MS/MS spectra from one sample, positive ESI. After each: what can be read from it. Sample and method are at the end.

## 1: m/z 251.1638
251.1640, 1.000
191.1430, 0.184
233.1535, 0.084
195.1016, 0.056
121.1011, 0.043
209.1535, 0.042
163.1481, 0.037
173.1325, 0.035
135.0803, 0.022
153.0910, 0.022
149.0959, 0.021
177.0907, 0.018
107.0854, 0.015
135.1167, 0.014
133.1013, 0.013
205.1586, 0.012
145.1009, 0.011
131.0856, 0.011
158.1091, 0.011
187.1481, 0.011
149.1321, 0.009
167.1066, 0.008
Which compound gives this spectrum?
Likely formula C15H22O3 ([M+H]+, ion C15H23O3+). Confidence 0.94. Retention 17.6 min.
Assigned peaks: 107.0854 C8H11+; 121.1011 C9H13+; 131.0856 C10H11+; 133.1013 C10H13+; 135.0803 C9H11O+; 135.1167 C10H15+; 145.1009 C11H13+; 149.0959 C10H13O+; 149.1321 C11H17+; 153.0910 C9H13O2+ loss of C6H10O; 163.1481 C12H19+ loss of C3H4O3; 167.1066 C10H15O2+ loss of C5H8O; 173.1325 C13H17+ loss of C2H6O3; 177.0907 C11H13O2+ loss of C4H10O; 187.1481 C14H19+ loss of CH2O2 + H2O; 191.1430 C13H19O+ loss of C2H4O2; 195.1016 C11H15O3+ loss of C4H8; 205.1586 C14H21O+ loss of CH2O2; 209.1535 C13H21O2+ loss of C2H2O; 233.1535 C15H21O2+ loss of H2O; 251.1640 precursor

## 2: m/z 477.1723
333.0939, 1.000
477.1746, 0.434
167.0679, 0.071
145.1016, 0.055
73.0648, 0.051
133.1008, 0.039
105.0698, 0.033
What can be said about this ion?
Composition C22H30NaO10+; not identified further. Confidence 0.97. Retention 17.6 min.
Assigned peaks: 73.0648 C4H9O+; 145.1016 C11H13+; 167.0679 C7H12NaO3+; 333.0939 C15H18NaO7+; 477.1746 precursor

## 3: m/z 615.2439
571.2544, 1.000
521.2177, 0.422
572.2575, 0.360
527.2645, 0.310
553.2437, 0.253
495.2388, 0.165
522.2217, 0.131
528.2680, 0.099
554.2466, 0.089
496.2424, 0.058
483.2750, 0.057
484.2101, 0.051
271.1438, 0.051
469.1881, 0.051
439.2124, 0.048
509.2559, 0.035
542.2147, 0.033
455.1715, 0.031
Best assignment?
Likely formula C33H34N4O8 ([M+H]+, ion C33H35N4O8+). Class: Tetrapyrroles and derivatives. Confidence 0.97. Retention 17.7 min.
Assigned peaks: 271.1438 C16H19N2O2+; 439.2124 C27H27N4O2+; 483.2750 C30H35N4O2+; 484.2101 C30H30NO5+; 495.2388 C30H31N4O3+; 521.2177 C31H29N4O4+ loss of C2H6O4; 527.2645 C31H35N4O4+ loss of C2O4; 553.2437 C32H33N4O5+ loss of CH2O3; 571.2544 C32H35N4O6+ loss of CO2

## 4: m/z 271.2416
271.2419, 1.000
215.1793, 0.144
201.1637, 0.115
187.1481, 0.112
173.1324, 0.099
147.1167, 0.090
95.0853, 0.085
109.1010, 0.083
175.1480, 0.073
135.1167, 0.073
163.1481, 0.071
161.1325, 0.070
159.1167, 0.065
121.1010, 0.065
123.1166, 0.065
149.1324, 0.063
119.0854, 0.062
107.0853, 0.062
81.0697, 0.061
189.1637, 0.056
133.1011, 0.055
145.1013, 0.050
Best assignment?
Composition C20H31+; not identified further. Confidence 1.00. Retention 17.7 min.
Assigned peaks: 81.0697 C6H9+; 95.0853 C7H11+; 107.0853 C8H11+; 109.1010 C8H13+; 119.0854 C9H11+; 121.1010 C9H13+; 123.1166 C9H15+; 133.1011 C10H13+; 135.1167 C10H15+; 145.1013 C11H13+; 147.1167 C11H15+; 149.1324 C11H17+; 159.1167 C12H15+; 161.1325 C12H17+; 163.1481 C12H19+; 173.1324 C13H17+ loss of C7H14; 175.1480 C13H19+ loss of C7H12; 187.1481 C14H19+ loss of C6H12; 189.1637 C14H21+ loss of C6H10; 201.1637 C15H21+ loss of C5H10; 215.1793 C16H23+ loss of C4H8; 271.2419 precursor

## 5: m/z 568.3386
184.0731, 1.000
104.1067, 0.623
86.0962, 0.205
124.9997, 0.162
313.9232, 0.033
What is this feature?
Level 3: LPC 22:6 | C30H50NO7P | [M+H]+. Retention 17.9 min.
Assigned peaks: 86.0962 C5H12N+; 104.1067 C5H14NO+; 124.9997 C2H6O4P+; 184.0731 C5H15NO4P+

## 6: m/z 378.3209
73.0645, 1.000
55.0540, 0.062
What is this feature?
Composition C20H44NO5+; not identified further. Confidence 0.98. Retention 17.9 min.
Chance of each structure: 1,6,11,16,21-pentaoxacyclopentacosane, C1CCOCCCCOCCCCOCCCCOCCCCOC1 as [M+NH4]+: 0.49; 4-[4-[4-[4-(4-aminobutoxy)butoxy]butoxy]butoxy]butan-1-ol, NCCCCOCCCCOCCCCOCCCCOCCCCO as [M+H]+: 0.06; something else: 0.45
Assigned peaks: 55.0540 C4H7+; 73.0645 C4H9O+

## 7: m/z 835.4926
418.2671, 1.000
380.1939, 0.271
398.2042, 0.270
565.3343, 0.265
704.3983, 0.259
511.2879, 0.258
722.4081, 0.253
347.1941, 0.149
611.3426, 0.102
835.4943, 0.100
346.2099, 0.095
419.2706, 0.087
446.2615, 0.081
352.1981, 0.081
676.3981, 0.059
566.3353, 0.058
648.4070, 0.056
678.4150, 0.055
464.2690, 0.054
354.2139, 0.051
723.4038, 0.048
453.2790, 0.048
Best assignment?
Likely formula C43H68N6O9 ([M+Na]+, ion C43H68N6NaO9+). Class: Peptidomimetics. Confidence 0.92. Retention 18.1 min.
Assigned peaks: 346.2099 C17H29N3NaO3+; 354.2139 C19H29N3NaO2+; 380.1939 C20H27N3NaO3+; 398.2042 C20H29N3NaO4+; 418.2671 C21H37N3NaO4+; 446.2615 C22H37N3NaO5+; 464.2690 C17H39N5NaO8+; 704.3983 C37H55N5NaO7+; 722.4081 C37H57N5NaO8+; 835.4943 precursor

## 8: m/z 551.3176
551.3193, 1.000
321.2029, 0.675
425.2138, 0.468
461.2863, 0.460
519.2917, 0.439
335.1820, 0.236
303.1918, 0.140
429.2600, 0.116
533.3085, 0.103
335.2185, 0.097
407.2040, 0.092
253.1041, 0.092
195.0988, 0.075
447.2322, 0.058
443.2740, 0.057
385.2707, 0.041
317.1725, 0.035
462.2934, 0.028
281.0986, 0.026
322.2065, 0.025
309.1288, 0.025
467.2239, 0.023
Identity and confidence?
Likely formula C28H48O9 ([M+Na]+, ion C28H48NaO9+). Confidence 0.99. Retention 18.2 min.
Assigned peaks: 195.0988 C9H16NaO3+; 253.1041 C11H18NaO5+; 303.1918 C17H28NaO3+; 317.1725 C17H26NaO4+; 321.2029 C17H30NaO4+; 335.1820 C17H28NaO5+; 335.2185 C18H32NaO4+; 385.2707 C23H38NaO3+; 407.2040 C20H32NaO7+; 425.2138 C20H34NaO8+; 429.2600 C24H38NaO5+; 461.2863 C25H42NaO6+ loss of C3H6O3; 519.2917 C27H44NaO8+ loss of CH4O; 533.3085 C28H46NaO8+ loss of H2O; 551.3193 precursor

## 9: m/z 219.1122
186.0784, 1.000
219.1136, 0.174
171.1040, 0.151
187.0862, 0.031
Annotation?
Composition C12H15N2O2+; not identified further. Confidence 0.97. Retention 18.5 min.
Chance of each structure for C12H14N2O2 [M+H]+: 2,2,4-trimethyl-8-nitro-1H-quinoline, CC1=CC(C)(C)Nc2c1cccc2[N+](=O)[O-]: 0.14; something else: 0.86
Assigned peaks: 186.0784 C11H10N2O+•; 219.1136 precursor

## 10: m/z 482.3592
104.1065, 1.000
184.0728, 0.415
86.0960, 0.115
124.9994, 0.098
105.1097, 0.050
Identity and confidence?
LPC O-16:0, C24H52NO6P, [M+H]+ (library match). Class: ether lysophosphatidylcholine. Retention 18.5 min.
Assigned peaks: 86.0960 C5H12N+; 104.1065 C5H14NO+; 124.9994 C2H6O4P+; 184.0728 C5H15NO4P+

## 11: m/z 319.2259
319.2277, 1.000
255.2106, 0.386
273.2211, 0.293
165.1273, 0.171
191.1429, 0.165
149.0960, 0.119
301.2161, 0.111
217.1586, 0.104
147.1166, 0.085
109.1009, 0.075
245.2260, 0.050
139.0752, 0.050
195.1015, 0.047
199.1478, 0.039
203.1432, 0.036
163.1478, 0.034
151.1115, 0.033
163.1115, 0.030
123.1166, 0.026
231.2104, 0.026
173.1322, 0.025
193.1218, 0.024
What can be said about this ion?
Likely formula C20H30O3 ([M+H]+, ion C20H31O3+). Class: Prenol lipids. Confidence 0.95. Retention 18.6 min.
Assigned peaks: 109.1009 C8H13+; 123.1166 C9H15+; 139.0752 C8H11O2+; 147.1166 C11H15+; 149.0960 C10H13O+; 151.1115 C10H15O+; 163.1115 C11H15O+; 163.1478 C12H19+; 165.1273 C11H17O+; 173.1322 C13H17+; 191.1429 C13H19O+; 193.1218 C12H17O2+; 195.1015 C11H15O3+; 199.1478 C15H19+; 203.1432 C14H19O+; 217.1586 C15H21O+; 231.2104 C17H27+ loss of C3H4O3; 245.2260 C18H29+ loss of C2H2O3; 255.2106 C19H27+ loss of CH2O2 + H2O; 273.2211 C19H29O+ loss of CH2O2; 301.2161 C20H29O2+ loss of H2O; 319.2277 precursor

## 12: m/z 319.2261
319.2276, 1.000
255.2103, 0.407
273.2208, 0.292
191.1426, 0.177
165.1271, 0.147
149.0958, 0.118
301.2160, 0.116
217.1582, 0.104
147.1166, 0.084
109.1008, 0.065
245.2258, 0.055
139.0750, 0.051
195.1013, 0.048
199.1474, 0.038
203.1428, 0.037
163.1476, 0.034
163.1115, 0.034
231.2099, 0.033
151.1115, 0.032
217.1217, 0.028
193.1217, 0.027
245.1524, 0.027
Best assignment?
Level 3: related to the [M+H-H2O]+ ion of 7-hydroxy-1,4a-dimethyl-9-oxo-7-propan-2-yl-2,3,4,4b,5,6,10,10a-octahydrophenanthrene-1-carboxylic acid, CC(C)C1(O)C=C2C(=O)CC3C(C)(C(=O)O)CCCC3(C)C2CC1, with +H2 (+2.0157 Da). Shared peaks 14, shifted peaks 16. Ion formula C20H31O3+. Suggests two more hydrogens (a reduced form). The scaffold is a hypothesis. Retention 18.6 min.
Assigned peaks: 109.1008 C8H13+; 139.0750 C8H11O2+; 147.1166 C11H15+; 149.0958 C10H13O+; 151.1115 C10H15O+; 163.1115 C11H15O+; 163.1476 C12H19+; 165.1271 C11H17O+; 191.1426 C13H19O+; 199.1474 C15H19+; 203.1428 C14H19O+; 217.1582 C15H21O+; 231.2099 C17H27+ loss of C3H4O3; 245.1524 C16H21O2+ loss of C4H10O; 245.2258 C18H29+ loss of C2H2O3; 255.2103 C19H27+ loss of CH2O2 + H2O; 273.2208 C19H29O+ loss of CH2O2; 301.2160 C20H29O2+ loss of H2O; 319.2276 precursor

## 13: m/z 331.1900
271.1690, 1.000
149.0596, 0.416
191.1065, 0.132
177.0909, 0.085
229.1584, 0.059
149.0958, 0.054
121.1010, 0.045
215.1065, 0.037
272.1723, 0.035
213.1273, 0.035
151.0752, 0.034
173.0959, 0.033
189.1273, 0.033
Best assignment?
Likely formula C20H26O4 ([M+H]+, ion C20H27O4+). Confidence 0.84. Retention 18.7 min.
Assigned peaks: 121.1010 C9H13+; 149.0596 C9H9O2+; 149.0958 C10H13O+; 177.0909 C11H13O2+; 191.1065 C12H15O2+; 229.1584 C16H21O+; 271.1690 C18H23O2+ loss of C2H4O2

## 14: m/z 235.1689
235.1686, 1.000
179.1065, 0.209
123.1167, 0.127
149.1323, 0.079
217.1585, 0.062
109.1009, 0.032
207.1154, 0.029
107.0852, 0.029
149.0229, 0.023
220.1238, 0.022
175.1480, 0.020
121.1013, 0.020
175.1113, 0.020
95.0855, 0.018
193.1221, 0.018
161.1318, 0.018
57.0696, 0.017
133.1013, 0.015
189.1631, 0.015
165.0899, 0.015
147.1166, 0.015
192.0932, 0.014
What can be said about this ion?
Likely formula C15H22O2 ([M+H]+, ion C15H23O2+). Confidence 0.99. Retention 18.7 min.
Chance of each structure for C15H22O2 [M+H]+: Valerenic acid, CC(=CC1CCC(C)C2CCC(C)=C12)C(=O)O: 0.46; 3-(3,5-dimethyl-1-adamantyl)prop-2-enoic acid, CC12CC3CC(C)(C1)CC(C=CC(=O)O)(C3)C2: 0.07; CC(=CC=CC1C(C)=CCCC1(C)C)C(=O)O: 0.05; Albaflavenoid, CC1CCC2=C(C(=O)O)C(C)(C)C3CCC21C3: 0.04; CC(=CC(=O)O)C=C1CCCC(C)=C1C(C)C: 0.04; something else: 0.34
Assigned peaks: 57.0696 C4H9+; 95.0855 C7H11+; 107.0852 C8H11+; 109.1009 C8H13+; 121.1013 C9H13+; 123.1167 C9H15+; 133.1013 C10H13+; 147.1166 C11H15+ loss of C4H8O2; 149.1323 C11H17+ loss of C4H6O2; 161.1318 C12H17+ loss of C3H6O2; 165.0899 C10H13O2+ loss of C5H10; 175.1113 C12H15O+ loss of C3H8O; 175.1480 C13H19+ loss of C2H4O2; 179.1065 C11H15O2+ loss of C4H8; 189.1631 C14H21+ loss of CH2O2; 193.1221 C12H17O2+ loss of C3H6; 217.1585 C15H21O+ loss of H2O; 235.1686 precursor

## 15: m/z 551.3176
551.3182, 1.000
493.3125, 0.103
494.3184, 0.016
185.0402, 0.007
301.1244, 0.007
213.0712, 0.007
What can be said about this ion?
Likely formula C28H48O9 ([M+Na]+, ion C28H48NaO9+). Confidence 0.95. Retention 18.8 min.
Chance of each structure for C28H48O9 [M+Na]+: CCCCCCCCc1ccc(OCCOCCOCCOCCOCCOCCOCC(=O)O)cc1: 0.26; CC(C)(C)CC(C)(C)c1ccc(OCCOCCOCCOCCOCCOCCOCC(=O)O)cc1 (in silico): 0.14; something else: 0.60
Assigned peaks: 301.1244 C12H22NaO7+; 493.3125 C26H46NaO7+ loss of C2H2O2; 551.3182 precursor

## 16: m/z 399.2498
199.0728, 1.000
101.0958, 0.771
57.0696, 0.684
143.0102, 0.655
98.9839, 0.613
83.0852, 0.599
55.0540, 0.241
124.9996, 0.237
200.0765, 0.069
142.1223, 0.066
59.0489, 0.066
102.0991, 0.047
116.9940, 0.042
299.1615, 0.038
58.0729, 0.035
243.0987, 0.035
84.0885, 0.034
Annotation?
[M+H]+ of Tri(butoxyethyl)phosphate (C18H39O7P); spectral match. P(=O)(OCCOCCCC)(OCCOCCCC)OCCOCCCC. Belongs to Organic acids and derivatives > Organic phosphoric acids and derivatives. Retention 18.8 min.
Assigned peaks: 55.0540 C4H7+; 57.0696 C4H9+; 59.0489 C3H7O+; 83.0852 C6H11+; 98.9839 H4O4P+; 101.0958 C6H13O+; 124.9996 C2H6O4P+; 143.0102 C2H8O5P+; 199.0728 C6H16O5P+; 243.0987 C8H20O6P+; 299.1615 C12H28O6P+

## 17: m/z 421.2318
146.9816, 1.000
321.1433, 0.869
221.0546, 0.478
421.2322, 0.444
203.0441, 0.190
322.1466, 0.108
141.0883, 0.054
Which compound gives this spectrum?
Likely formula C18H39O7P ([M+Na]+, ion C18H39NaO7P+). Class: Organic phosphoric acids and derivatives. Confidence 1.00. Retention 18.9 min.
Chance of each structure for C18H39O7P [M+Na]+: Tri(butoxyethyl)phosphate, CCCCOCCOP(=O)(OCCOCCCC)OCCOCCCC: 0.17; something else: 0.83
Assigned peaks: 141.0883 C6H14NaO2+; 146.9816 C2H5NaO4P+; 203.0441 C6H13NaO4P+; 221.0546 C6H15NaO5P+; 321.1433 C12H27NaO6P+; 421.2322 precursor

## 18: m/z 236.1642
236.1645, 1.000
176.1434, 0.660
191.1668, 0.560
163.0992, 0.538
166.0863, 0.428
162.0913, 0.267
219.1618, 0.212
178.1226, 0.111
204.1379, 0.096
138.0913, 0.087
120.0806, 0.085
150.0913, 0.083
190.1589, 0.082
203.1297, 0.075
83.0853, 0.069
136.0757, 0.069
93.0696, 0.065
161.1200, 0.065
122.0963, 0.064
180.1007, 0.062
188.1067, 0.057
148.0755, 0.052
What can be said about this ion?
Likely formula C14H21NO2 ([M+H]+, ion C14H22NO2+). Confidence 0.94. Retention 18.9 min.
Assigned peaks: 83.0853 C6H11+; 93.0696 C7H9+; 120.0806 C8H10N+; 122.0963 C8H12N+; 136.0757 C8H10NO+; 138.0913 C8H12NO+ loss of C6H10O; 148.0755 C9H10NO+ loss of C5H12O; 150.0913 C9H12NO+ loss of C5H10O; 162.0913 C10H12NO+ loss of C4H10O; 163.0992 C10H13NO+•; 166.0863 C9H12NO2+ loss of C5H10; 176.1434 C12H18N+ loss of C2H4O2; 178.1226 C11H16NO+ loss of C3H6O; 180.1007 C10H14NO2+ loss of C4H8; 188.1067 C12H14NO+ loss of C2H8O; 190.1589 C13H20N+ loss of CH2O2; 191.1668 C13H21N+•; 203.1297 C13H17NO+•; 204.1379 C13H18NO+ loss of CH4O; 219.1618 C14H21NO+•; 236.1645 precursor

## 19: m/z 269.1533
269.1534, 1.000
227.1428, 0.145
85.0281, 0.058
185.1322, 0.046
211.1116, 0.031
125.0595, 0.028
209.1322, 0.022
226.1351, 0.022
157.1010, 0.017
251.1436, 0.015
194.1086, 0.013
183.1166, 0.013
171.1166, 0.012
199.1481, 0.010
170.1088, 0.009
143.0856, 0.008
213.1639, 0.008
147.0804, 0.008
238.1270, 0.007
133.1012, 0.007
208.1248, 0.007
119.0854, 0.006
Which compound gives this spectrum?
Composition C18H21O2+; not identified further. Confidence 0.99. Retention 18.9 min.
Assigned peaks: 85.0281 C4H5O2+; 119.0854 C9H11+; 125.0595 C7H9O2+; 133.1012 C10H13+; 143.0856 C11H11+; 147.0804 C10H11O+; 157.1010 C12H13+; 171.1166 C13H15+ loss of C5H6O2; 183.1166 C14H15+ loss of C4H6O2; 185.1322 C14H17+ loss of C4H4O2; 199.1481 C15H19+ loss of C3H2O2; 209.1322 C16H17+ loss of C2H4O2; 211.1116 C15H15O+ loss of C3H6O; 213.1639 C16H21+ loss of C2O2; 226.1351 C16H18O+•; 227.1428 C16H19O+ loss of C2H2O; 269.1534 precursor

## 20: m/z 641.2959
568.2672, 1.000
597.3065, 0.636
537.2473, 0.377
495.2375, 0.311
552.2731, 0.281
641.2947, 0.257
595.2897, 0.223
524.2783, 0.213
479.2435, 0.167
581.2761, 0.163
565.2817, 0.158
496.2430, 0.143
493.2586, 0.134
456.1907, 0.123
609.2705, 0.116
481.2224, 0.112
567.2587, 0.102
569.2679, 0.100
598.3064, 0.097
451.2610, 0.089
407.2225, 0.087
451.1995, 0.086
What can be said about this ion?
Likely formula C36H40N4O7 ([M+H]+, ion C36H41N4O7+). Class: Tetrapyrroles and derivatives. Confidence 0.92. Retention 19.0 min.
Chance of each structure for C36H40N4O7 [M+H]+: CCC1c2cc3[nH]c4c(c3C)C(=O)C(O)(C(=O)OC)c4c3nc(cc4[nH]c(cc(n2)C1C)c(C(C)=O)c4C)C(C)C3CCC(=O)OC: 0.04; CCC1=C(C)C2=CC3=NC(=C(C)C3=CO)C=C3NC(=C(CC(=O)OC)C4=NC(=CC1=N2)C(C)=C4C(=O)OC)C(CCC(=O)OC)C3C: 0.03; CCC1=C(C)C2=NC1=CC1=NC(=C(CC(=O)OC)C3=NC(=CC4=NC(=C2)C(C(C)O)=C4C)C(C)C3CCC(=O)OC)C(C(=O)O)=C1C (in silico): 0.03; something else: 0.90
Assigned peaks: 407.2225 C27H27N4+; 451.1995 C29H27N2O3+; 456.1907 C27H26N3O4+; 479.2435 C30H31N4O2+; 481.2224 C29H29N4O3+; 495.2375 C30H31N4O3+; 524.2783 C34H38NO4+; 537.2473 C32H33N4O4+; 552.2731 C35H38NO5+ loss of CH3N3O2; 567.2587 C33H35N4O5+ loss of C3H6O2; 568.2672 C35H38NO6+ loss of CH3N3O; 595.2897 C35H39N4O5+ loss of CH2O2; 597.3065 C35H41N4O5+ loss of CO2; 609.2705 C35H37N4O6+ loss of CH4O; 641.2947 precursor

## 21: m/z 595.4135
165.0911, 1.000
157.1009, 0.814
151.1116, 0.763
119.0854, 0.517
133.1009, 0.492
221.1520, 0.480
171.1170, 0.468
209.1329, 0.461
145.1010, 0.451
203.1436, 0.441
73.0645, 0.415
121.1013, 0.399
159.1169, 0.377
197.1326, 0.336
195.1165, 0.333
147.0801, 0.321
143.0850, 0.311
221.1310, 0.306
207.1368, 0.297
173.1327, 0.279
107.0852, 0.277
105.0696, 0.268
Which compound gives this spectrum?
Formula C41H54O3 ([M+H]+), rings plus double bonds: 15. No structure assigned. Retention 19.0 min.
Assigned peaks: 73.0645 C4H9O+; 105.0696 C8H9+; 107.0852 C8H11+; 119.0854 C9H11+; 121.1013 C9H13+; 133.1009 C10H13+; 143.0850 C11H11+; 145.1010 C11H13+; 147.0801 C10H11O+; 151.1116 C10H15O+; 157.1009 C12H13+; 159.1169 C12H15+; 165.0911 C10H13O2+; 171.1170 C13H15+; 173.1327 C13H17+; 195.1165 C15H15+; 197.1326 C15H17+; 203.1436 C14H19O+; 207.1368 C13H19O2+; 209.1329 C16H17+

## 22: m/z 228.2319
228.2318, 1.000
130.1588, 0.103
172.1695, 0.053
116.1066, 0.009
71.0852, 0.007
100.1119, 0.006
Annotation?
Likely formula C14H29NO ([M+H]+, ion C14H30NO+). Class: Fatty Acyls. Confidence 0.99. Retention 19.1 min.
Assigned peaks: 71.0852 C5H11+; 100.1119 C6H14N+; 116.1066 C6H14NO+; 130.1588 C8H20N+ loss of C6H10O; 172.1695 C10H22NO+ loss of C4H8; 228.2318 precursor

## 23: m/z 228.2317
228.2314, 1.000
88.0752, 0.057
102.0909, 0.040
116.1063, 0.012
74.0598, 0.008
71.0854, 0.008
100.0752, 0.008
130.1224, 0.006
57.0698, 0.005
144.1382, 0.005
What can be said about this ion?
[M+H]+ of C14H29NO: Tetradecanamide, CCCCCCCCCCCCCC(N)=O, or an isomer much like it. Class: Fatty Acyls. Confidence 0.91. Retention 19.3 min.
Chance of each structure for C14H29NO [M+H]+: Tetradecanamide, CCCCCCCCCCCCCC(N)=O: 0.91; something else: 0.09
Assigned peaks: 57.0698 C4H9+; 71.0854 C5H11+; 74.0598 C3H8NO+; 88.0752 C4H10NO+; 100.0752 C5H10NO+; 102.0909 C5H12NO+; 116.1063 C6H14NO+; 130.1224 C7H16NO+ loss of C7H14; 144.1382 C8H18NO+ loss of C6H12; 228.2314 precursor

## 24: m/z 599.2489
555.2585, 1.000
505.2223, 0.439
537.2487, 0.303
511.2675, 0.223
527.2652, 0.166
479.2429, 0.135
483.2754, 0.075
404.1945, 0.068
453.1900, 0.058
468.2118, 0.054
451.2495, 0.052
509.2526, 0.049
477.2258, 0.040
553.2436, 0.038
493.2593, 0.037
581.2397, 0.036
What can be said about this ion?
Likely formula C33H34N4O7 ([M+H]+, ion C33H35N4O7+). Class: Tetrapyrroles and derivatives. Confidence 0.95. Retention 19.3 min.
Assigned peaks: 468.2118 C25H30N3O6+; 477.2258 C29H33O6+; 483.2754 C30H35N4O2+; 509.2526 C31H33N4O3+ loss of C2H2O4; 527.2652 C31H35N4O4+ loss of C2O3; 537.2487 C32H33N4O4+ loss of CH2O3; 555.2585 C32H35N4O5+ loss of CO2

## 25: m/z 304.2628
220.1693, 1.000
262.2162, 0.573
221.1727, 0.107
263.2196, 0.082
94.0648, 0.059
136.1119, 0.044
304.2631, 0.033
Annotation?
Likely formula C20H33NO ([M+H]+, ion C20H34NO+). Class: Benzene and substituted derivatives. Confidence 0.99. Retention 19.4 min.
Chance of each structure for C20H33NO [M+H]+: CCCCCCCC(=O)Nc1c(C(C)C)cccc1C(C)C (in silico): 0.16; something else: 0.84
Assigned peaks: 94.0648 C6H8N+; 136.1119 C9H14N+; 220.1693 C14H22NO+ loss of C6H12; 262.2162 C17H28NO+ loss of C3H6; 304.2631 precursor

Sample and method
Source given for the study: environmental samples
Mass spectrometer: Q Exactive
Preparation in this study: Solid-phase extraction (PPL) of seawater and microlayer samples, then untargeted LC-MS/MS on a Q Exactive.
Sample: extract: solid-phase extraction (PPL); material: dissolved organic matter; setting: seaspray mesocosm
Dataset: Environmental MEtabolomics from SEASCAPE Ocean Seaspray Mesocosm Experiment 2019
